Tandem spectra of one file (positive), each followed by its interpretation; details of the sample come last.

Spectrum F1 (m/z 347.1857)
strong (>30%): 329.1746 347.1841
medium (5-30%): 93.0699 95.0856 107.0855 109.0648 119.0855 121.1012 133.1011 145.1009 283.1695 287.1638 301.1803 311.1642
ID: The ion is C20H27O5+. (p = 1.00). RT = 8.7 min.
Peak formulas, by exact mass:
m/z 93.0699 C7H9+
m/z 95.0856 C7H11+
m/z 107.0855 C8H11+
m/z 109.0648 C7H9O+
m/z 119.0855 C9H11+
m/z 145.1009 C11H13+
m/z 283.1695 C19H23O2+ (CH2O2 + H2O lost)
m/z 287.1638 C18H23O3+ (C2H4O2 lost)
m/z 301.1803 C19H25O3+ (CH2O2 lost)
m/z 311.1642 C20H23O3+ (2 H2O lost)
m/z 329.1746 C20H25O4+ (H2O lost)
m/z 347.1841 C20H27O5+ (precursor)

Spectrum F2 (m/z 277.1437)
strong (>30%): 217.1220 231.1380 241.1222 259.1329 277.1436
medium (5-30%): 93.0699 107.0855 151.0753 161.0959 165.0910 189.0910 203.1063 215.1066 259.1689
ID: The ion is C16H21O4+. (p = 1.00). RT = 9.1 min.
Peak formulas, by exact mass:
m/z 93.0699 C7H9+
m/z 107.0855 C8H11+
m/z 151.0753 C9H11O2+
m/z 161.0959 C11H13O+
m/z 165.0910 C10H13O2+
m/z 189.0910 C12H13O2+ (C4H8O2 lost)
m/z 203.1063 C13H15O2+ (C3H6O2 lost)
m/z 215.1066 C14H15O2+ (C2H6O2 lost)
m/z 217.1220 C14H17O2+ (C2H4O2 lost)
m/z 231.1380 C15H19O2+ (CH2O2 lost)
m/z 241.1222 C16H17O2+ (2 H2O lost)
m/z 259.1329 C16H19O3+ (H2O lost)
m/z 277.1436 C16H21O4+ (precursor)

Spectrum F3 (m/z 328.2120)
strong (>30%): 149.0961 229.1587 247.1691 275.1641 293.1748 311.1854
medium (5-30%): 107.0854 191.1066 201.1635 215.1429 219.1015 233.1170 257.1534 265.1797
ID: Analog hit: Isolactarorufin | CC1(C)CC2C(C1)C(C)(O)C13CC1(COC3=O)C2O | [M+NH4]+ | delta +44.0262 | +C2H4O. So [M+NH4]+ of C17H26O5. The link is tentative. RT = 9.1 min.
Peak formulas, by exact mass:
m/z 107.0854 C8H11+
m/z 149.0961 C10H13O+
m/z 215.1429 C15H19O+
m/z 229.1587 C16H21O+ (CH9NO4 lost)
m/z 247.1691 C16H23O2+ (CH7NO3 lost)
m/z 257.1534 C17H21O2+ (H9NO3 lost)
m/z 265.1797 C16H25O3+ (CH5NO2 lost)
m/z 275.1641 C17H23O3+ (2 H2O + NH3 lost)
m/z 293.1748 C17H25O4+ (H2O + NH3 lost)
m/z 311.1854 C17H27O5+ (NH3 lost)

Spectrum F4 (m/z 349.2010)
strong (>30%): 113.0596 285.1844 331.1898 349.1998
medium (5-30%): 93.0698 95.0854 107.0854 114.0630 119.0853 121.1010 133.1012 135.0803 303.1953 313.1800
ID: C20H29O5+; most likely C20H28O5 as [M+H]+. No structure assigned. (p = 0.86). RT = 8.7 min.
Peak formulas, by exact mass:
m/z 93.0698 C7H9+
m/z 95.0854 C7H11+
m/z 107.0854 C8H11+
m/z 113.0596 C6H9O2+
m/z 119.0853 C9H11+
m/z 285.1844 C19H25O2+ (CH2O2 + H2O lost)
m/z 303.1953 C19H27O3+ (CH2O2 lost)
m/z 313.1800 C20H25O3+ (2 H2O lost)
m/z 331.1898 C20H27O4+ (H2O lost)
m/z 349.1998 C20H29O5+ (precursor)

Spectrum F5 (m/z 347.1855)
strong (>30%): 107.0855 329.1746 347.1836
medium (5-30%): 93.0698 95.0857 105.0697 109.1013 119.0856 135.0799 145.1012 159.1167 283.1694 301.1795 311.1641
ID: The ion is C20H27O5+. (p = 1.00). RT = 9.0 min.
Peak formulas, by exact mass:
m/z 93.0698 C7H9+
m/z 95.0857 C7H11+
m/z 105.0697 C8H9+
m/z 107.0855 C8H11+
m/z 109.1013 C8H13+
m/z 119.0856 C9H11+
m/z 145.1012 C11H13+
m/z 159.1167 C12H15+
m/z 283.1694 C19H23O2+ (CH2O2 + H2O lost)
m/z 301.1795 C19H25O3+ (CH2O2 lost)
m/z 311.1641 C20H23O3+ (2 H2O lost)
m/z 329.1746 C20H25O4+ (H2O lost)
m/z 347.1836 C20H27O5+ (precursor)

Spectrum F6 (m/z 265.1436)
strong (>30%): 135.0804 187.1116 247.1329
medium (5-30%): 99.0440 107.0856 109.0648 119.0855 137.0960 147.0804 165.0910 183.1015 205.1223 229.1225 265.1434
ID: The ion is C15H21O4+. (p = 1.00). RT = 9.0 min.
Peak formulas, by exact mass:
m/z 99.0440 C5H7O2+
m/z 107.0856 C8H11+
m/z 109.0648 C7H9O+
m/z 119.0855 C9H11+
m/z 137.0960 C9H13O+
m/z 147.0804 C10H11O+
m/z 165.0910 C10H13O2+
m/z 183.1015 C10H15O3+ (C5H6O lost)
m/z 187.1116 C13H15O+ (C2H6O3 lost)
m/z 205.1223 C13H17O2+ (C2H4O2 lost)
m/z 229.1225 C15H17O2+ (2 H2O lost)
m/z 247.1329 C15H19O3+ (H2O lost)
m/z 265.1434 C15H21O4+ (precursor)

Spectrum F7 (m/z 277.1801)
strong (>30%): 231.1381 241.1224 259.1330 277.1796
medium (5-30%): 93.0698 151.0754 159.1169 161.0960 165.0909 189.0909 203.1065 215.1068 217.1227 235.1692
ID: The ion is C17H25O3+. (p = 1.00). RT = 9.1 min.
Peak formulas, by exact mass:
m/z 93.0698 C7H9+
m/z 151.0754 C9H11O2+
m/z 159.1169 C12H15+
m/z 161.0960 C11H13O+
m/z 165.0909 C10H13O2+
m/z 189.0909 C12H13O2+ (C5H12O lost)
m/z 203.1065 C13H15O2+ (C4H10O lost)
m/z 215.1068 C14H15O2+ (C3H10O lost)
m/z 217.1227 C14H17O2+ (C3H8O lost)
m/z 231.1381 C15H19O2+ (C2H6O lost)
m/z 235.1692 C15H23O2+ (C2H2O lost)
m/z 277.1796 C17H25O3+ (precursor)

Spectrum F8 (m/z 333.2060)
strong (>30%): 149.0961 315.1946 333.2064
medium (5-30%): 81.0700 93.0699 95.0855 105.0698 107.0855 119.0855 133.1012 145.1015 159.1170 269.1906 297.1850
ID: The ion is C20H29O4+. (p = 1.00). RT = 9.1 min.
Peak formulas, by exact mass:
m/z 81.0700 C6H9+
m/z 93.0699 C7H9+
m/z 95.0855 C7H11+
m/z 105.0698 C8H9+
m/z 107.0855 C8H11+
m/z 119.0855 C9H11+
m/z 145.1015 C11H13+
m/z 149.0961 C10H13O+
m/z 159.1170 C12H15+
m/z 269.1906 C19H25O+ (CH2O2 + H2O lost)
m/z 297.1850 C20H25O2+ (2 H2O lost)
m/z 315.1946 C20H27O3+ (H2O lost)
m/z 333.2064 C20H29O4+ (precursor)

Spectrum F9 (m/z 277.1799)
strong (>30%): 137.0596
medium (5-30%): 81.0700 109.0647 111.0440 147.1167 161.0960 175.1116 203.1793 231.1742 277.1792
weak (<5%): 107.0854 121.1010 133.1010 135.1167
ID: The ion is C17H25O3+. (p = 1.00). RT = 8.9 min.
Peak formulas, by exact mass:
m/z 81.0700 C6H9+
m/z 107.0854 C8H11+
m/z 109.0647 C7H9O+
m/z 111.0440 C6H7O2+
m/z 135.1167 C10H15+
m/z 137.0596 C8H9O2+
m/z 147.1167 C11H15+
m/z 161.0960 C11H13O+
m/z 175.1116 C12H15O+
m/z 203.1793 C15H23+ (C2H2O3 lost)
m/z 231.1742 C16H23O+ (CH2O2 lost)
m/z 277.1792 C17H25O3+ (precursor)

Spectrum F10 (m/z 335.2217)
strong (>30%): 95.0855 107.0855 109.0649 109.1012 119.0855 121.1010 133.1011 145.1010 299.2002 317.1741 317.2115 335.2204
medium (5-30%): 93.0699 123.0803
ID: The ion is C20H31O4+. (p = 1.00). RT = 9.1 min.
Peak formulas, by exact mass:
m/z 93.0699 C7H9+
m/z 95.0855 C7H11+
m/z 107.0855 C8H11+
m/z 109.0649 C7H9O+
m/z 109.1012 C8H13+
m/z 119.0855 C9H11+
m/z 123.0803 C8H11O+
m/z 145.1010 C11H13+
m/z 299.2002 C20H27O2+ (2 H2O lost)
m/z 317.2115 C20H29O3+ (H2O lost)
m/z 335.2204 C20H31O4+ (precursor)

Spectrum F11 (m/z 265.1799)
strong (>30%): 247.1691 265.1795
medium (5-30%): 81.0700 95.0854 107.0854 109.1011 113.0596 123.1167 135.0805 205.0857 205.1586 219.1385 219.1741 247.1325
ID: The ion is C16H25O3+. (p = 1.00). RT = 9.2 min.
Peak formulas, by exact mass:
m/z 81.0700 C6H9+
m/z 95.0854 C7H11+
m/z 107.0854 C8H11+
m/z 109.1011 C8H13+
m/z 113.0596 C6H9O2+
m/z 123.1167 C9H15+
m/z 205.1586 C14H21O+ (C2H4O2 lost)
m/z 219.1385 C14H19O2+ (C2H6O lost)
m/z 219.1741 C15H23O+ (CH2O2 lost)
m/z 247.1691 C16H23O2+ (H2O lost)
m/z 265.1795 C16H25O3+ (precursor)

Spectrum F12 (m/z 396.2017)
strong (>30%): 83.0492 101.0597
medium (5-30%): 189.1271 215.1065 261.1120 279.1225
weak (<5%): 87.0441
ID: C20H30NO7+; most likely C20H26O7 as [M+NH4]+. No structure assigned. (p = 0.97). RT = 8.9 min.
Peak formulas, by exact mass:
m/z 83.0492 C5H7O+
m/z 87.0441 C4H7O2+
m/z 101.0597 C5H9O2+
m/z 189.1271 C13H17O+
m/z 215.1065 C14H15O2+
m/z 261.1120 C15H17O4+
m/z 279.1225 C15H19O5+

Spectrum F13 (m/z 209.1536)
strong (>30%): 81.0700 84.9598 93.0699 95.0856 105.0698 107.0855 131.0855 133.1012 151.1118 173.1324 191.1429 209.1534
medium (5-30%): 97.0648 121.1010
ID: The ion is C13H21O2+. (p = 1.00). RT = 9.0 min.
Peak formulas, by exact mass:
m/z 81.0700 C6H9+
m/z 93.0699 C7H9+
m/z 95.0856 C7H11+
m/z 97.0648 C6H9O+
m/z 105.0698 C8H9+
m/z 107.0855 C8H11+
m/z 131.0855 C10H11+ (C3H10O2 lost)
m/z 151.1118 C10H15O+ (C3H6O lost)
m/z 173.1324 C13H17+ (2 H2O lost)
m/z 191.1429 C13H19O+ (H2O lost)
m/z 209.1534 C13H21O2+ (precursor)

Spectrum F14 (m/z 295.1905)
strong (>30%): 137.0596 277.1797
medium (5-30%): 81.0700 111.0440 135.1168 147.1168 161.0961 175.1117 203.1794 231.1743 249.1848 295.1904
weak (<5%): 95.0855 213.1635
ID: C17H27O4+; most likely C17H26O4 as [M+H]+. No structure assigned. (p = 0.85). RT = 8.9 min.
Peak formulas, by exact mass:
m/z 81.0700 C6H9+
m/z 95.0855 C7H11+
m/z 111.0440 C6H7O2+
m/z 135.1168 C10H15+
m/z 137.0596 C8H9O2+
m/z 147.1168 C11H15+
m/z 161.0961 C11H13O+
m/z 175.1117 C12H15O+
m/z 203.1794 C15H23+ (C2H4O4 lost)
m/z 213.1635 C16H21+ (CH6O4 lost)
m/z 231.1743 C16H23O+ (CH2O2 + H2O lost)
m/z 249.1848 C16H25O2+ (CH2O2 lost)
m/z 277.1797 C17H25O3+ (H2O lost)
m/z 295.1904 C17H27O4+ (precursor)

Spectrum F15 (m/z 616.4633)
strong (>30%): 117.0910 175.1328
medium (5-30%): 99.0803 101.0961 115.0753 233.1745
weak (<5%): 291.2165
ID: [M+NH4]+ of C30H62O11: PPG (10), CC(O)COC(C)COC(C)COC(C)COC(C)COC(C)COC(C)COC(C)COC(C)COC(C)CO, or an isomer much like it. Likely class: Organooxygen compounds. (p = 0.95). RT = 9.0 min.
Peak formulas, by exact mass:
m/z 99.0803 C6H11O+
m/z 101.0961 C6H13O+
m/z 115.0753 C6H11O2+
m/z 117.0910 C6H13O2+
m/z 175.1328 C9H19O3+
m/z 233.1745 C12H25O4+
Chance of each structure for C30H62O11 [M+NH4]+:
PPG (10), CC(O)COC(C)COC(C)COC(C)COC(C)COC(C)COC(C)COC(C)COC(C)COC(C)CO (48%)
CC(O)COC(C)COC(C)COC(C)COC(C)COCC(C)OCC(C)OCC(C)OCC(C)OCC(C)O (10%)
none of these (42%)

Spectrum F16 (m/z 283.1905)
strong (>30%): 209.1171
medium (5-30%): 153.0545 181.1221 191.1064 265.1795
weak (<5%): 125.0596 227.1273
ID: C16H27O4+; most likely C16H26O4 as [M+H]+. No structure assigned. (p = 0.94). RT = 8.9 min.
Peak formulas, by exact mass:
m/z 153.0545 C8H9O3+
m/z 181.1221 C11H17O2+
m/z 209.1171 C12H17O3+ (C4H10O lost)
m/z 265.1795 C16H25O3+ (H2O lost)

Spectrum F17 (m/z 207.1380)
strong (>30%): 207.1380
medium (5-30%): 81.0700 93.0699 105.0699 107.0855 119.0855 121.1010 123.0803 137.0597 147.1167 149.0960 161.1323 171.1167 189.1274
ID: The ion is C13H19O2+. (p = 1.00). RT = 8.6 min.
Peak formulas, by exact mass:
m/z 81.0700 C6H9+
m/z 93.0699 C7H9+
m/z 105.0699 C8H9+
m/z 107.0855 C8H11+
m/z 119.0855 C9H11+ (C4H8O2 lost)
m/z 123.0803 C8H11O+ (C5H8O lost)
m/z 137.0597 C8H9O2+ (C5H10 lost)
m/z 147.1167 C11H15+ (C2H4O2 lost)
m/z 149.0960 C10H13O+ (C3H6O lost)
m/z 161.1323 C12H17+ (CH2O2 lost)
m/z 171.1167 C13H15+ (2 H2O lost)
m/z 189.1274 C13H17O+ (H2O lost)
m/z 207.1380 C13H19O2+ (precursor)

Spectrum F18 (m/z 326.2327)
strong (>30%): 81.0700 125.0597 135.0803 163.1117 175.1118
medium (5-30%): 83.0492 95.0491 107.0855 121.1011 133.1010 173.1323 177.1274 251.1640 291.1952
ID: The ion is C18H32NO4+. (p = 0.99). RT = 9.0 min.
Peak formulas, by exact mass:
m/z 81.0700 C6H9+
m/z 83.0492 C5H7O+
m/z 95.0491 C6H7O+
m/z 107.0855 C8H11+
m/z 125.0597 C7H9O2+
m/z 163.1117 C11H15O+
m/z 173.1323 C13H17+
m/z 175.1118 C12H15O+
m/z 177.1274 C12H17O+
m/z 251.1640 C15H23O3+ (C3H9NO lost)
m/z 291.1952 C18H27O3+ (H2O + NH3 lost)

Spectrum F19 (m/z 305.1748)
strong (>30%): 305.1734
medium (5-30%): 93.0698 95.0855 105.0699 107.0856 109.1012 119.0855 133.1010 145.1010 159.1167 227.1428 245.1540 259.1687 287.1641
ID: The ion is C18H25O4+. (p = 1.00). RT = 9.0 min.
Peak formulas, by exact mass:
m/z 93.0698 C7H9+
m/z 95.0855 C7H11+
m/z 105.0699 C8H9+
m/z 107.0856 C8H11+
m/z 109.1012 C8H13+
m/z 119.0855 C9H11+
m/z 145.1010 C11H13+
m/z 159.1167 C12H15+
m/z 227.1428 C16H19O+ (C2H6O3 lost)
m/z 245.1540 C16H21O2+ (C2H4O2 lost)
m/z 259.1687 C17H23O2+ (CH2O2 lost)
m/z 287.1641 C18H23O3+ (H2O lost)
m/z 305.1734 C18H25O4+ (precursor)

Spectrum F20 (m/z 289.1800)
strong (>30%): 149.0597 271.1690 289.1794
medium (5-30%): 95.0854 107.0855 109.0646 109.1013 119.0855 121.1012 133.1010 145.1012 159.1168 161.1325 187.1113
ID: The ion is C18H25O3+. (p = 1.00). RT = 9.0 min.
Peak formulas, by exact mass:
m/z 95.0854 C7H11+
m/z 107.0855 C8H11+
m/z 109.0646 C7H9O+
m/z 109.1013 C8H13+
m/z 119.0855 C9H11+
m/z 145.1012 C11H13+
m/z 149.0597 C9H9O2+
m/z 159.1168 C12H15+
m/z 161.1325 C12H17+
m/z 187.1113 C13H15O+
m/z 271.1690 C18H23O2+ (H2O lost)
m/z 289.1794 C18H25O3+ (precursor)

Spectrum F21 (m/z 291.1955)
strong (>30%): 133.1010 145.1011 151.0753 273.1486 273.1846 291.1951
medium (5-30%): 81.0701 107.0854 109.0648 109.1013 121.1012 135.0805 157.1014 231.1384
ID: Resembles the [M+H-2H2O]+ spectrum of Dihydroartemisinin (CC1CCC2C(C)C(O)OC3OC4(C)CCC1C32OO4, m/z 249.1485); the precursor differs by +C3H6. That gives C18H27O3+. The scaffold is a hypothesis. RT = 8.8 min.
Peak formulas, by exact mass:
m/z 81.0701 C6H9+
m/z 107.0854 C8H11+
m/z 109.0648 C7H9O+
m/z 109.1013 C8H13+
m/z 145.1011 C11H13+
m/z 151.0753 C9H11O2+
m/z 157.1014 C12H13+
m/z 231.1384 C15H19O2+ (C3H8O lost)
m/z 273.1846 C18H25O2+ (H2O lost)
m/z 291.1951 C18H27O3+ (precursor)

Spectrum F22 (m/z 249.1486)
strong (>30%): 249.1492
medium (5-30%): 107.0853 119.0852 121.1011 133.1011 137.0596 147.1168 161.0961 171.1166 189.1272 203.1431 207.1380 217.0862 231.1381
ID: The ion is C15H21O3+. (p = 0.99). RT = 8.9 min.
Peak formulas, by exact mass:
m/z 107.0853 C8H11+
m/z 119.0852 C9H11+
m/z 137.0596 C8H9O2+
m/z 147.1168 C11H15+
m/z 161.0961 C11H13O+ (C4H8O2 lost)
m/z 171.1166 C13H15+ (C2H6O3 lost)
m/z 189.1272 C13H17O+ (C2H4O2 lost)
m/z 203.1431 C14H19O+ (CH2O2 lost)
m/z 207.1380 C13H19O2+ (C2H2O lost)
m/z 231.1381 C15H19O2+ (H2O lost)
m/z 249.1492 C15H21O3+ (precursor)
Chance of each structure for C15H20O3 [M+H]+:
Dermatolactone, C=CC1=C(C2COC3OC(=O)CC32)CC(C)(C)C1 (4%)
Terrecyclic Acid, C=C1C(=O)CC2C3CCC(C(=O)O)C12CC3(C)C (4%)
CC1=CC2CC3(C(=O)OC4OC43)C(C)(C)C2CC1 (3%)
none of these (89%)

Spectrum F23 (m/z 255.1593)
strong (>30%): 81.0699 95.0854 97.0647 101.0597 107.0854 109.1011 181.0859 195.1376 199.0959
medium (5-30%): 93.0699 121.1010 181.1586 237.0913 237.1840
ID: The ion is C14H23O4+. (p = 0.97). RT = 9.0 min.
Peak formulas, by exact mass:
m/z 81.0699 C6H9+
m/z 93.0699 C7H9+
m/z 95.0854 C7H11+
m/z 97.0647 C6H9O+
m/z 101.0597 C5H9O2+
m/z 107.0854 C8H11+
m/z 109.1011 C8H13+
m/z 181.0859 C10H13O3+ (C4H10O lost)
m/z 181.1586 C12H21O+ (C2H2O3 lost)
m/z 195.1376 C12H19O2+ (C2H4O2 lost)
m/z 199.0959 C10H15O4+ (C4H8 lost)

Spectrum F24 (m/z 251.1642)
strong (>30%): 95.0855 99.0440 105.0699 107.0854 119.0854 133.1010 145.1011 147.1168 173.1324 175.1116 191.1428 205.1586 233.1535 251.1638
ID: C15H23O3+; most likely C15H22O3 as [M+H]+. No structure assigned. (p = 0.82). RT = 8.7 min.
Peak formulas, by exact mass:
m/z 95.0855 C7H11+
m/z 99.0440 C5H7O2+
m/z 105.0699 C8H9+
m/z 107.0854 C8H11+
m/z 119.0854 C9H11+
m/z 145.1011 C11H13+
m/z 147.1168 C11H15+
m/z 173.1324 C13H17+ (C2H6O3 lost)
m/z 175.1116 C12H15O+ (C3H8O2 lost)
m/z 191.1428 C13H19O+ (C2H4O2 lost)
m/z 205.1586 C14H21O+ (CH2O2 lost)
m/z 233.1535 C15H21O2+ (H2O lost)
m/z 251.1638 C15H23O3+ (precursor)

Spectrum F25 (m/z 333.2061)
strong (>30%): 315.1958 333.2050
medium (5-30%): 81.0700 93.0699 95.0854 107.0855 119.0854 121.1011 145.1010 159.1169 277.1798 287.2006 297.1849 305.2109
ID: The ion is C20H29O4+. (p = 1.00). RT = 9.0 min.
Peak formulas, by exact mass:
m/z 81.0700 C6H9+
m/z 93.0699 C7H9+
m/z 95.0854 C7H11+
m/z 107.0855 C8H11+
m/z 119.0854 C9H11+
m/z 145.1010 C11H13+
m/z 159.1169 C12H15+
m/z 277.1798 C17H25O3+ (C3H4O lost)
m/z 287.2006 C19H27O2+ (CH2O2 lost)
m/z 297.1849 C20H25O2+ (2 H2O lost)
m/z 305.2109 C19H29O3+ (CO lost)
m/z 315.1958 C20H27O3+ (H2O lost)
m/z 333.2050 C20H29O4+ (precursor)

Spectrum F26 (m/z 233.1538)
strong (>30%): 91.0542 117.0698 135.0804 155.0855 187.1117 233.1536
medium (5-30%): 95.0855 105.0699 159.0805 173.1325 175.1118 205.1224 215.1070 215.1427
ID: The ion is C15H21O2+. (p = 1.00). RT = 8.6 min.
Peak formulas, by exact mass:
m/z 91.0542 C7H7+
m/z 95.0855 C7H11+
m/z 105.0699 C8H9+
m/z 117.0698 C9H9+
m/z 155.0855 C12H11+ (C3H10O2 lost)
m/z 159.0805 C11H11O+ (C4H10O lost)
m/z 173.1325 C13H17+ (C2H4O2 lost)
m/z 175.1118 C12H15O+ (C3H6O lost)
m/z 187.1117 C13H15O+ (C2H6O lost)
m/z 205.1224 C13H17O2+ (C2H4 lost)
m/z 215.1427 C15H19O+ (H2O lost)
m/z 233.1536 C15H21O2+ (precursor)

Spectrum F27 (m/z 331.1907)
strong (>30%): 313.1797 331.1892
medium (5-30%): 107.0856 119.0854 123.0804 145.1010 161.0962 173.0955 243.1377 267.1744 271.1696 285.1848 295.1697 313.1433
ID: The ion is C20H27O4+. (p = 1.00). RT = 9.0 min.
Peak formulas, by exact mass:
m/z 107.0856 C8H11+
m/z 119.0854 C9H11+
m/z 123.0804 C8H11O+
m/z 145.1010 C11H13+
m/z 161.0962 C11H13O+
m/z 173.0955 C12H13O+
m/z 243.1377 C16H19O2+ (C4H8O2 lost)
m/z 267.1744 C19H23O+ (CH2O2 + H2O lost)
m/z 271.1696 C18H23O2+ (C2H4O2 lost)
m/z 285.1848 C19H25O2+ (CH2O2 lost)
m/z 295.1697 C20H23O2+ (2 H2O lost)
m/z 313.1797 C20H25O3+ (H2O lost)
m/z 331.1892 C20H27O4+ (precursor)

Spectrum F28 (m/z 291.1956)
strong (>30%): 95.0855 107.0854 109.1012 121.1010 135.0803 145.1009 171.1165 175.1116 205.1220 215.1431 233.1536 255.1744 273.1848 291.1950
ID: The ion is C18H27O3+. (p = 1.00). RT = 9.0 min.
Peak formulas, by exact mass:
m/z 95.0855 C7H11+
m/z 107.0854 C8H11+
m/z 109.1012 C8H13+
m/z 145.1009 C11H13+
m/z 171.1165 C13H15+
m/z 175.1116 C12H15O+
m/z 205.1220 C13H17O2+ (C5H10O lost)
m/z 215.1431 C15H19O+ (C3H8O2 lost)
m/z 233.1536 C15H21O2+ (C3H6O lost)
m/z 255.1744 C18H23O+ (2 H2O lost)
m/z 273.1848 C18H25O2+ (H2O lost)
m/z 291.1950 C18H27O3+ (precursor)

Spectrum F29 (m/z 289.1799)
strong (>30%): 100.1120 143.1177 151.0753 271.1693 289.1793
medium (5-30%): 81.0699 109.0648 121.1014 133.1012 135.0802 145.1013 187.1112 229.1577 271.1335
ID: The ion is C18H25O3+. (p = 1.00). RT = 8.8 min.
Peak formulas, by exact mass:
m/z 81.0699 C6H9+
m/z 109.0648 C7H9O+
m/z 145.1013 C11H13+
m/z 151.0753 C9H11O2+
m/z 187.1112 C13H15O+
m/z 229.1577 C16H21O+ (C2H4O2 lost)
m/z 271.1693 C18H23O2+ (H2O lost)
m/z 289.1793 C18H25O3+ (precursor)

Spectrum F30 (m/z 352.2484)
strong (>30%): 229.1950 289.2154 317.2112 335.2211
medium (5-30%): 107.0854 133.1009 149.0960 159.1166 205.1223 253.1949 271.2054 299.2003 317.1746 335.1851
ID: C20H34NO4+; most likely C20H30O4 as [M+NH4]+. No structure assigned. (p = 0.98). RT = 9.0 min.
Peak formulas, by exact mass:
m/z 107.0854 C8H11+
m/z 149.0960 C10H13O+
m/z 159.1166 C12H15+
m/z 205.1223 C13H17O2+
m/z 229.1950 C17H25+
m/z 253.1949 C19H25+ (CH9NO4 lost)
m/z 271.2054 C19H27O+ (CH7NO3 lost)
m/z 289.2154 C19H29O2+ (CH5NO2 lost)
m/z 299.2003 C20H27O2+ (2 H2O + NH3 lost)
m/z 317.2112 C20H29O3+ (H2O + NH3 lost)
m/z 335.2211 C20H31O4+ (NH3 lost)

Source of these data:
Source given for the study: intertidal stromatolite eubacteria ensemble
Instrument: Q Exactive
Study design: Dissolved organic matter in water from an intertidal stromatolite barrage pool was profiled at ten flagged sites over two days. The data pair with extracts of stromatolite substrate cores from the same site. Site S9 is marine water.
Site: S4
Method: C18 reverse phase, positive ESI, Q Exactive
Setting: stromatolite barrage pool
Material: pool water (dissolved organic matter)
Title: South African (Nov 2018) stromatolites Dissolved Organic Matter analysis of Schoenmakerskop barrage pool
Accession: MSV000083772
